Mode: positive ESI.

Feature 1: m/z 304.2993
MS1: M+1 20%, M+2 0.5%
58.065:40[C3H8N+] 91.054:100[C7H7+] 110.110:4 212.238:28[C14H30N+ loss of C7H8] 304.300:49[C21H38N+ precursor]
Identity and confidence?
Benzododecinium, CCCCCCCCCCCC[N+](C)(C)Cc1ccccc1 or a close isomer (C21H38N, [M]+). Class: Benzene and substituted derivatives. Confidence 0.97. Eluted at 8.4 min. Energy setting: 50.
Candidates for C21H38N [M]+, with the chance of each: Benzododecinium, CCCCCCCCCCCC[N+](C)(C)Cc1ccccc1: 0.97; other: 0.03

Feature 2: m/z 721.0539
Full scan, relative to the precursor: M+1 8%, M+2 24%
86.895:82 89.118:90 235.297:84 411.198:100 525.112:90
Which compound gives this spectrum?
Unassigned. Eluted at 8.4 min. Energy setting: 50.

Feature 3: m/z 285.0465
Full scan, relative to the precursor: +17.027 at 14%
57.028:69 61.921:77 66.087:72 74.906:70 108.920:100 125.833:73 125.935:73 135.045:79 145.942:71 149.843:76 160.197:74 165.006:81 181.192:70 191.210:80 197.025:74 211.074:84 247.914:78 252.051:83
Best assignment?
No annotation. Eluted at 8.4 min. Energy setting: 50.

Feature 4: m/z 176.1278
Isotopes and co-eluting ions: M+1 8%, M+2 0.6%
59.049:8[C3H7O+] 60.081:51[C3H10N+] 61.028:12[C2H5O2+] 71.049:7[C4H7O+] 85.028:38[C4H5O2+ loss of C4H13NO] 89.023:36[C3H5O3+ loss of C5H13N] 89.059:13[C4H9O2+ loss of C4H9NO] 117.055:54[C5H9O3+ loss of C3H9N] 176.128:100[C8H18NO3+ precursor]
Which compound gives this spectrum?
The ion is C8H18NO3+. Confidence 1.00. Eluted at 8.3 min. Energy setting: 50.

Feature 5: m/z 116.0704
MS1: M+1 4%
70.065:100[C4H8N+ pyrrolinium (proline/pyrrolidine immonium)] 72.081:14[C4H10N+ loss of CO2] 73.085:6 98.097:8 116.071:31[C5H10NO2+ precursor]
What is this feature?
C5H9NO2, seen as [M+H]+; assigned to Proline, O=C(O)C1CCCN1. Class: Carboxylic acids and derivatives. Confidence 0.96. Eluted at 8.4 min. Energy setting: 50.
Candidates for C5H9NO2 [M+H]+, with the chance of each: Proline, O=C(O)C1CCCN1: 0.96; other: 0.04

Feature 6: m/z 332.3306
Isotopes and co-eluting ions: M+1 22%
58.065:38[C3H8N+] 81.107:1 91.054:100[C7H7+] 177.007:1 184.938:1 185.930:1 188.012:1 199.871:1 240.269:25[C16H34N+ loss of C7H8] 286.965:1 332.331:60[C23H42N+ precursor]
Best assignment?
The ion is C23H42N+. Class: Benzene and substituted derivatives. Confidence 1.00. Eluted at 8.6 min. Energy setting: 50.

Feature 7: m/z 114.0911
43.018:10[C2H3O+ loss of C4H9N] 44.049:100[C2H6N+ loss of C4H6O] 72.081:21[C4H10N+ loss of C2H2O] 86.071:13 114.091:24[C6H12NO+ precursor]
Best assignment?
The ion is C6H12NO+. Confidence 0.97. Eluted at 8.4 min. Energy setting: 50.

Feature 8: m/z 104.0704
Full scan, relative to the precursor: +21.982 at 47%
45.034:29[C2H5O+ loss of C2H5NO] 58.065:44[C3H8N+ loss of CH2O2] 69.034:39[C4H5O+ loss of H2O + NH3] 86.060:30[C4H8NO+ loss of H2O] 87.044:100[C4H7O2+ loss of NH3]
Annotation?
[M+H]+ of gamma-Aminobutyric acid (C4H9NO2); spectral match. NCCCC(=O)O Could also be 3-aminoisobutanoic acid (CC(CN)C(=O)O). Compound class: Carboxylic acids and derivatives. Eluted at 8.5 min. Energy setting: 50.

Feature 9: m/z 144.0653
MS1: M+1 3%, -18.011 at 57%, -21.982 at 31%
58.065:36[C3H8N+ loss of C3H2O3] 72.081:100[C4H10N+ loss of C2O3] 80.985:19 84.044:20[C4H6NO+ loss of C2H4O2] 98.060:48[C5H8NO+ loss of CH2O2] 144.066:76[C6H10NO3+ precursor]
Which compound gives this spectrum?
The ion is C6H10NO3+. Confidence 1.00. Eluted at 8.4 min. Energy setting: 50.

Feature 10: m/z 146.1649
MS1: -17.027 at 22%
49.897:4 58.065:7[C3H8N+ loss of C4H12N2] 72.081:100[C4H10N+ from *CCCCN] 75.092:5[C3H11N2+ loss of C4H9N] 84.081:11 112.112:18 129.139:5[C7H17N2+ loss of NH3] 146.166:9[C7H20N3+ precursor]
Best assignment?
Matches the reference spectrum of spermidine. Formula C7H19N3, ion [M+H]+, structure C(CCN)CNCCCN. No standard was run, so an isomer is possible. Belongs to Organonitrogen compounds. Eluted at 8.6 min. Energy setting: 50.

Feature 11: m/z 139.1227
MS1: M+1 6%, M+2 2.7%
42.034:4[C2H4N+ loss of C6H11N] 70.065:6[C4H8N+ loss of C4H7N] 72.085:4 92.111:10 98.096:6[C6H12N+ loss of C2H3N] 111.092:13[C6H11N2+ loss of C2H4] 139.123:100[C8H15N2+ precursor]
What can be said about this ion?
The ion is C8H15N2+. Confidence 1.00. Eluted at 8.4 min. Energy setting: 50.

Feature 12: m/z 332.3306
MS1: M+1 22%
58.065:40[C3H8N+] 91.054:100[C7H7+] 233.107:2 240.269:30[C16H34N+ loss of C7H8] 265.900:2 307.358:2 332.331:80[C23H42N+ precursor]
What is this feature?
The ion is C23H42N+. Class: Benzene and substituted derivatives. Confidence 1.00. Eluted at 8.4 min. Energy setting: 50.

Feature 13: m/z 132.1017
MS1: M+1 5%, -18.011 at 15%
44.050:7[C2H6N+ loss of C4H8O2] 46.028:3 51.936:3 69.070:9[C5H9+ loss of CH5NO2] 72.067:3 78.958:3 86.060:3 86.096:100[C5H12N+ loss of CH2O2] 132.102:12[C6H14NO2+ precursor]
What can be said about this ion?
The ion is C6H14NO2+. Class: Carboxylic acids and derivatives. Confidence 1.00. Eluted at 8.4 min. Energy setting: 50.

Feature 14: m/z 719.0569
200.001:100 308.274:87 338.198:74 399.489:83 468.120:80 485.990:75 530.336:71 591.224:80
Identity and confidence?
Unknown. Eluted at 8.4 min. Energy setting: 50.

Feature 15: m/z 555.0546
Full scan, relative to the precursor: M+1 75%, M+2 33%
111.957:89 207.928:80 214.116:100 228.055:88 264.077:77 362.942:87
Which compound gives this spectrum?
No confident match or formula. Eluted at 8.4 min. Energy setting: 50.

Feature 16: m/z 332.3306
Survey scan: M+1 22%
58.065:41[C3H8N+] 80.948:9 91.054:100[C7H7+] 104.895:1 150.124:1 167.889:1 240.269:27[C16H34N+ loss of C7H8] 332.331:66[C23H42N+ precursor]
Identity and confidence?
The ion is C23H42N+. Class: Benzene and substituted derivatives. Confidence 1.00. Eluted at 8.5 min. Energy setting: 50.

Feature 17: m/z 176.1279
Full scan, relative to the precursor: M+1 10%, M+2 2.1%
56.073:10 60.081:45[C3H10N+] 71.050:11[C4H7O+] 85.028:46[C4H5O2+ loss of C4H13NO] 89.023:37[C3H5O3+ loss of C5H13N] 117.054:68[C5H9O3+ loss of C3H9N] 132.004:10 176.128:100[C8H18NO3+ precursor]
Annotation?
The ion is C8H18NO3+. Confidence 1.00. Eluted at 8.4 min. Energy setting: 50.

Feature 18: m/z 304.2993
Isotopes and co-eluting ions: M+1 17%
58.065:40[C3H8N+] 77.908:2 91.054:100[C7H7+] 208.195:3 212.238:24[C14H30N+ loss of C7H8] 304.300:55[C21H38N+ precursor]
Best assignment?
The ion is C21H38N+. Class: Benzene and substituted derivatives. Confidence 1.00. Eluted at 8.5 min. Energy setting: 50.

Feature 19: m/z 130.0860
41.038:20[C3H5+ loss of C3H7NO2] 57.070:100[C4H9+ loss of C2H3NO2] 74.096:51[C4H12N+ loss of C2O2] 84.081:94[C5H10N+ loss of CH2O2] 130.087:22[C6H12NO2+ precursor]
Which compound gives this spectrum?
Ion C6H12NO2+, likely [M+H]+ of C6H11NO2; structure open. Confidence 0.96. Eluted at 8.4 min. Energy setting: 50.
Candidates for C6H11NO2 [M+H]+, with the chance of each: Pipecolic acid, O=C(O)C1CCCCN1: 0.21; 2-imino-4-methylpentanoic acid, CC(C)CC(=N)C(=O)O: 0.03; other: 0.76

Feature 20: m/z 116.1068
60.941:4 70.065:100[C4H8N+ loss of C2H6O] 72.081:13[C4H10N+ loss of C2H4O] 98.097:5[C6H12N+ loss of H2O] 116.107:5[C6H14NO+ precursor]
Annotation?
The ion is C6H14NO+. Confidence 1.00. Eluted at 8.4 min. Energy setting: 50.

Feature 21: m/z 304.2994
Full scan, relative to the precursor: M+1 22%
56.989:3 58.065:42[C3H8N+] 91.054:100[C7H7+] 96.863:2 212.237:25[C14H30N+ loss of C7H8] 297.808:3 304.300:54[C21H38N+ precursor]
Best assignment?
Benzododecinium, CCCCCCCCCCCC[N+](C)(C)Cc1ccccc1 or a close isomer (C21H38N, [M]+). Class: Benzene and substituted derivatives. Confidence 0.97. Eluted at 8.5 min. Energy setting: 50.
Candidates for C21H38N [M]+, with the chance of each: Benzododecinium, CCCCCCCCCCCC[N+](C)(C)Cc1ccccc1: 0.97; other: 0.03

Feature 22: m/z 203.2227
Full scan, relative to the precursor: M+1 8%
58.065:16[C3H8N+] 72.081:7[C4H10N+] 84.081:45[C5H10N+] 94.867:2 112.112:100 129.139:48[C7H17N2+ from *CCCCNCCCN] 203.223:3[C10H27N4+ precursor]
What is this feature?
[M+H]+ of Spermine (C10H26N4); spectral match. NCCCNCCCCNCCCN A positional isomer or stereoisomer could give the same spectrum. Belongs to Organic nitrogen compounds / Organonitrogen compounds. Eluted at 8.6 min. Energy setting: 50.

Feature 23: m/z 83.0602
42.034:100[C2H4N+ loss of C2H3N] 71.008:4 75.000:4 83.060:26[C4H7N2+ precursor]
Annotation?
The ion is C4H7N2+. Confidence 1.00. Eluted at 8.4 min. Energy setting: 50.

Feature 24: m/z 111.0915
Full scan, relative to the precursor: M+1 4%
43.054:1[C3H7+ loss of C3H4N2] 70.065:20[C4H8N+ loss of C2H3N] 94.083:1 111.092:100[C6H11N2+ precursor]
What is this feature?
The ion is C6H11N2+. Confidence 0.99. Eluted at 8.5 min. Energy setting: 50.

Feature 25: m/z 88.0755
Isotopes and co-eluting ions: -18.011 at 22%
43.018:33[C2H3O+ loss of C2H7N] 70.065:81[C4H8N+ loss of H2O] 75.896:15 88.075:100[C4H10NO+ precursor]
What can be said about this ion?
Ion C4H10NO+, likely [M+H]+ of C4H9NO; structure open. Confidence 0.91. Eluted at 8.6 min. Energy setting: 50.
Candidates for C4H9NO [M+H]+, with the chance of each: 3-aminobut-3-en-2-ol, C=C(N)C(C)O: 0.15; 2-(1-Aziridinyl)ethanol, OCCN1CC1: 0.07; (1-methylaziridin-2-yl)methanol, CN1CC1CO: 0.04; other: 0.74

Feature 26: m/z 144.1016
45.016:17 55.011:22 72.081:56[C4H10N+ loss of C3H4O2] 98.060:31[C5H8NO+ loss of C2H6O] 144.102:100[C7H14NO2+ precursor]
Which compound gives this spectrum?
The ion is C7H14NO2+. Confidence 1.00. Eluted at 8.4 min. Energy setting: 50.

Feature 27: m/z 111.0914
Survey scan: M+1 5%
42.034:1[C2H4N+ loss of C4H7N] 45.966:1 70.065:21[C4H8N+ loss of C2H3N] 111.092:100[C6H11N2+ precursor]
Annotation?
The ion is C6H11N2+. Confidence 0.99. Eluted at 8.3 min. Energy setting: 50.

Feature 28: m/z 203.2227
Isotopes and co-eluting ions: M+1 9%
58.065:18[C3H8N+] 72.081:4[C4H10N+] 84.081:44[C5H10N+] 112.112:100 129.139:54[C7H17N2+ from *CCCCNCCCN] 200.127:3 203.223:4[C10H27N4+ precursor]
Which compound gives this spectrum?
C10H26N4, seen as [M+H]+. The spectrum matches Spermine, C(N)CCNCCCCNCCCN (MSI level 2). (Organic nitrogen compounds / Organonitrogen compounds). Eluted at 8.5 min. Energy setting: 50.

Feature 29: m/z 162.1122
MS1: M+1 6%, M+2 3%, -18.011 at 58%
60.081:26[C3H10N+] 103.039:38[C4H7O3+ loss of C3H9N] 112.083:24 116.940:21 162.113:100[C7H16NO3+ precursor]
Annotation?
The ion is C7H16NO3+. Confidence 1.00. Eluted at 8.4 min. Energy setting: 50.

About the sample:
MS platform: Thermo Orbitrap Exploris 240
Run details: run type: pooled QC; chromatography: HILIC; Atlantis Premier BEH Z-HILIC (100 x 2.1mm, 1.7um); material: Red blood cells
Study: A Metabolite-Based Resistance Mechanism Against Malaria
